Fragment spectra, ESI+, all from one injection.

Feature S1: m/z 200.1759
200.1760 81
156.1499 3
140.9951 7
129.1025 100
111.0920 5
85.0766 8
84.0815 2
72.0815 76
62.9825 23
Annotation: Composition C10H22N3O+; not identified further. Retention 0.3 min.
Peaks:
200.1760: C10H22N3O+ precursor
129.1025: C6H13N2O+
111.0920: C6H11N2+
85.0766: C4H9N2+
72.0815: C4H10N+

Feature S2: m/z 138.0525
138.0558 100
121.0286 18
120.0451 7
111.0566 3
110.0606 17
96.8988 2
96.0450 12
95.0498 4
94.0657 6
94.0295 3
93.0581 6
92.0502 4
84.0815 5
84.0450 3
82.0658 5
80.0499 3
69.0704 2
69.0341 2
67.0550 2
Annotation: Composition C7H8NO2+; not identified further. May be an in-source fragment. Retention 0.3 min.
Peaks:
138.0558: C7H8NO2+ precursor
121.0286: C7H5O2+
120.0451: C7H6NO+
110.0606: C6H8NO+
96.0450: C5H6NO+
95.0498: C6H7O+
94.0657: C6H8N+
94.0295: C5H4NO+
93.0581: C6H7N+•
92.0502: C6H6N+
84.0450: C4H6NO+
82.0658: C5H8N+
80.0499: C5H6N+
69.0341: C4H5O+
67.0550: C5H7+

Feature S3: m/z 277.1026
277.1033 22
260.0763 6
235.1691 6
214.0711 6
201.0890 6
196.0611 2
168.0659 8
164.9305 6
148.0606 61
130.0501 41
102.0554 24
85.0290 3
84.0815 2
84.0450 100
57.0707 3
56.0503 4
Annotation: [M+H]+ of .gamma.-Glutamyl-L-glutamic Acid (C10H16N2O7); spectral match. C(=O)(O)CCC(NC(=O)CCC(N)C(=O)O)C(=O)O. Compound class: Organic acids and derivatives > Carboxylic acids and derivatives. Retention 0.4 min.
Peaks:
277.1033: C10H17N2O7+ precursor
214.0711: C9H12NO5+
196.0611: C9H10NO4+
168.0659: C8H10NO3+
148.0606: C5H10NO4+ from *NC(CCC(=O)O)C(=O)O
130.0501: C5H8NO3+ from *C(=O)CCC(N)C(=O)O
102.0554: C4H8NO2+ from *CCC(N)C(=O)O
85.0290: C4H5O2+
84.0815: C5H10N+
84.0450: C4H6NO+
56.0503: C3H6N+

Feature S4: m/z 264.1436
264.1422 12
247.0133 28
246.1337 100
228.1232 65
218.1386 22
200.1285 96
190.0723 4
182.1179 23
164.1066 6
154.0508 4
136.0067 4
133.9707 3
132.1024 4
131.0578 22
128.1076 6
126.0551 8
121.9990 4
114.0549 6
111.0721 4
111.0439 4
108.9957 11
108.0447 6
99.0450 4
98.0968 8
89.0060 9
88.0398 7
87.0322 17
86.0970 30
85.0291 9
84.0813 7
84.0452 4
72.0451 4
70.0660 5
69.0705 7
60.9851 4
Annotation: C11H22NO6+; most likely C11H21NO6 as [M+H]+. No structure assigned. Class: Carboxylic acids and derivatives. Retention 0.5 min.
Peaks:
246.1337: C11H20NO5+
228.1232: C11H18NO4+
200.1285: C10H18NO3+
190.0723: C7H12NO5+
182.1179: C10H16NO2+
132.1024: C6H14NO2+
128.1076: C7H14NO+
126.0551: C6H8NO2+
114.0549: C5H8NO2+
111.0439: C6H7O2+
108.0447: C6H6NO+
99.0450: C5H7O2+
98.0968: C6H12N+
88.0398: C3H6NO2+
86.0970: C5H12N+
85.0291: C4H5O2+
84.0813: C5H10N+
84.0452: C4H6NO+
70.0660: C4H8N+
69.0705: C5H9+
Possible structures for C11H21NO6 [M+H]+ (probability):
CC(C)CC(NCC(=O)C(O)C(O)CO)C(=O)O (0.42)
CC(C)CC(NCC1(O)OCC(O)C1O)C(=O)O (in silico) (0.06)
CCC(C)C(NCC(=O)C(O)C(O)CO)C(=O)O (0.04)
none of these (0.48)

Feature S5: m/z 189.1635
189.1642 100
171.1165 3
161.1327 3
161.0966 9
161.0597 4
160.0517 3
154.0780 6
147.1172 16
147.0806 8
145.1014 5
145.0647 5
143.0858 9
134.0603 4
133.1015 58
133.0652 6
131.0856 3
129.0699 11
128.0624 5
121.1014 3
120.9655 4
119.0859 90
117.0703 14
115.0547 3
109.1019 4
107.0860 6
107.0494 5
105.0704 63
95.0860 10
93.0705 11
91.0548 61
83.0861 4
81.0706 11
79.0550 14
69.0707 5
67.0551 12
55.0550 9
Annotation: Composition C14H21+; not identified further. Retention 2.5 min.
Peaks:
189.1642: C14H21+ precursor
147.1172: C11H15+
145.1014: C11H13+
133.1015: C10H13+
119.0859: C9H11+
117.0703: C9H9+
107.0860: C8H11+
105.0704: C8H9+
95.0860: C7H11+
93.0705: C7H9+
91.0548: C7H7+
83.0861: C6H11+
81.0706: C6H9+
79.0550: C6H7+
69.0707: C5H9+
67.0551: C5H7+
55.0550: C4H7+

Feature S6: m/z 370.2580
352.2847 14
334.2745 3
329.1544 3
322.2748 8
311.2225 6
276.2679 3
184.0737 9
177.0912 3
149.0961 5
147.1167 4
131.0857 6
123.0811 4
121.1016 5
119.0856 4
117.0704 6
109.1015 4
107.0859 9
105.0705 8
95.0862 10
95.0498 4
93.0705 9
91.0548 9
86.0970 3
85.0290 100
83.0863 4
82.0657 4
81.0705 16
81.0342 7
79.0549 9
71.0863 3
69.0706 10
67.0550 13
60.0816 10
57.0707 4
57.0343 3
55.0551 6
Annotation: acylcarnitine; CAR 13:2;O; C20H35NO5; [M+H]+. Retention 2.8 min.
Peaks:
311.2225: C18H31O4+
149.0961: C10H13O+
147.1167: C11H15+
131.0857: C10H11+
121.1016: C9H13+
119.0856: C9H11+
117.0704: C9H9+
109.1015: C8H13+
107.0859: C8H11+
105.0705: C8H9+
95.0862: C7H11+
95.0498: C6H7O+
93.0705: C7H9+
91.0548: C7H7+
85.0290: C4H5O2+
83.0863: C6H11+
81.0705: C6H9+
81.0342: C5H5O+
79.0549: C6H7+
69.0706: C5H9+
67.0550: C5H7+
60.0816: C3H10N+
55.0551: C4H7+

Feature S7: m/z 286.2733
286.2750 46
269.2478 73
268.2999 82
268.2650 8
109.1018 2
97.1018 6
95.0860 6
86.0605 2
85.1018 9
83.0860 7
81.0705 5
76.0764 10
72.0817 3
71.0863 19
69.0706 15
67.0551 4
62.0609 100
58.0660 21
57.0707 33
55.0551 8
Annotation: [M+H]+ of NAE 15:0, C17H35NO2 (rule-based lipid annotation). Branching and the place of the chain on the backbone are not determined. Retention 2.9 min.
Peaks:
286.2750: C17H36NO2+ precursor
269.2478: C17H33O2+
268.2650: C17H34NO+
97.1018: C7H13+
95.0860: C7H11+
85.1018: C6H13+
83.0860: C6H11+
81.0705: C6H9+
76.0764: C3H10NO+
71.0863: C5H11+
69.0706: C5H9+
67.0551: C5H7+
62.0609: C2H8NO+
58.0660: C3H8N+
57.0707: C4H9+
55.0551: C4H7+

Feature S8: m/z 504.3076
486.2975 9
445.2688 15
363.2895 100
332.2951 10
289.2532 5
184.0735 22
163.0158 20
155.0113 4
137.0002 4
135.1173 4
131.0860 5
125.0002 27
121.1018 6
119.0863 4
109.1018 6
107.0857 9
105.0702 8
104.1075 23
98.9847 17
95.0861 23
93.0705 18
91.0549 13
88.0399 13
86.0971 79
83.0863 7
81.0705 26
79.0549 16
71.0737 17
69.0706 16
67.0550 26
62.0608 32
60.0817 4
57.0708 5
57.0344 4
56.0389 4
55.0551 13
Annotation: Composition C25H47NO7P+; not identified further. Class: Glycerophospholipids. Retention 3.0 min.
Peaks:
363.2895: C23H39O3+
332.2951: C22H38NO+
289.2532: C20H33O+
184.0735: C5H15NO4P+
163.0158: C5H8O4P+
155.0113: C3H8O5P+
135.1173: C10H15+
131.0860: C10H11+
125.0002: C2H6O4P+
121.1018: C9H13+
119.0863: C9H11+
109.1018: C8H13+
107.0857: C8H11+
105.0702: C8H9+
104.1075: C5H14NO+
98.9847: H4O4P+
95.0861: C7H11+
93.0705: C7H9+
91.0549: C7H7+
88.0399: C3H6NO2+
86.0971: C5H12N+
83.0863: C6H11+
81.0705: C6H9+
79.0549: C6H7+
69.0706: C5H9+
67.0550: C5H7+
62.0608: C2H8NO+
60.0817: C3H10N+
57.0708: C4H9+
55.0551: C4H7+

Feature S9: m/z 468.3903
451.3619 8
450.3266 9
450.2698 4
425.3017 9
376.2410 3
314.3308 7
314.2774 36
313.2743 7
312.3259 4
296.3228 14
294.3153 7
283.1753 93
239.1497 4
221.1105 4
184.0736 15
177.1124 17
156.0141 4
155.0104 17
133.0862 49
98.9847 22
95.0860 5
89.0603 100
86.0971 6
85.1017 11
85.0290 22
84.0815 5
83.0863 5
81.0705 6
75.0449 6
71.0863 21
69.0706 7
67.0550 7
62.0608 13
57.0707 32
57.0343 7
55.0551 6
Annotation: C24H54NO7+; most likely C24H50O7 as [M+NH4]+. No structure assigned. Class: Organooxygen compounds. Retention 3.1 min.
Peaks:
283.1753: C12H27O7+
239.1497: C10H23O6+
95.0860: C7H11+
85.1017: C6H13+
85.0290: C4H5O2+
83.0863: C6H11+
81.0705: C6H9+
75.0449: C3H7O2+
71.0863: C5H11+
69.0706: C5H9+
67.0550: C5H7+
57.0707: C4H9+
57.0343: C3H5O+
55.0551: C4H7+
Possible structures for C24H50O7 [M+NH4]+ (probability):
Hexaethylene glycol monododecyl ether, CCCCCCCCCCCCOCCOCCOCCOCCOCCOCCO (0.46)
none of these (0.54)

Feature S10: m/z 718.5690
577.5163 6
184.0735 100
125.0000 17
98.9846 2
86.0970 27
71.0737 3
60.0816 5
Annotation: C40H81NO7P+; most likely C40H80NO7P as [M+H]+. No structure assigned. Class: Glycerophospholipids. Retention 3.9 min.
Peaks:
184.0735: C5H15NO4P+
125.0000: C2H6O4P+
86.0970: C5H12N+
60.0816: C3H10N+

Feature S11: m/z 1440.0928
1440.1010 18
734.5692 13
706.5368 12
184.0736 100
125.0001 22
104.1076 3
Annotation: Unknown. Retention 4.2 min.

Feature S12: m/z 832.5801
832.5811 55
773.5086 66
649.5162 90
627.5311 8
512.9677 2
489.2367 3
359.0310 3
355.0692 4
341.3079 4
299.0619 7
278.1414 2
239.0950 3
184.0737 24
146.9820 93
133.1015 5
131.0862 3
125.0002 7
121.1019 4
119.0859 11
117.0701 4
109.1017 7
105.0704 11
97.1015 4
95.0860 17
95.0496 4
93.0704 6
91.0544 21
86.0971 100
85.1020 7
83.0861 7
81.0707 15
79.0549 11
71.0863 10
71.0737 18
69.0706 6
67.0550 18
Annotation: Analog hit: PC 36:4 | [M+Na]+ | delta +28.0313 | +C2H4. Likely C46H84NO8P, observed as [M+Na]+. The link is tentative. Retention 4.9 min.
Peaks:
832.5811: C46H84NNaO8P+ precursor
341.3079: C21H41O3+
146.9820: C2H5NaO4P+
133.1015: C10H13+
131.0862: C10H11+
121.1019: C9H13+
119.0859: C9H11+
117.0701: C9H9+
109.1017: C8H13+
105.0704: C8H9+
97.1015: C7H13+
95.0860: C7H11+
93.0704: C7H9+
91.0544: C7H7+
86.0971: C5H12N+
83.0861: C6H11+
81.0707: C6H9+
79.0549: C6H7+
71.0863: C5H11+

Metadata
Organism or sample type: Mus musculus
Instrument: Q Exactive Plus
Preparation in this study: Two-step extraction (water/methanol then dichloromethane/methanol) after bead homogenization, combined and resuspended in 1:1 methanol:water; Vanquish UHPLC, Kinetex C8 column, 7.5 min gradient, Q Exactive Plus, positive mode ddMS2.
Sample metadata: extract: methanol-water then dichloromethane-methanol; method: C8 reverse phase, positive polarity, ddMS2, Q Exactive Plus; health: influenza; material: lung tissue; treatment: influenza A virus infection
Title: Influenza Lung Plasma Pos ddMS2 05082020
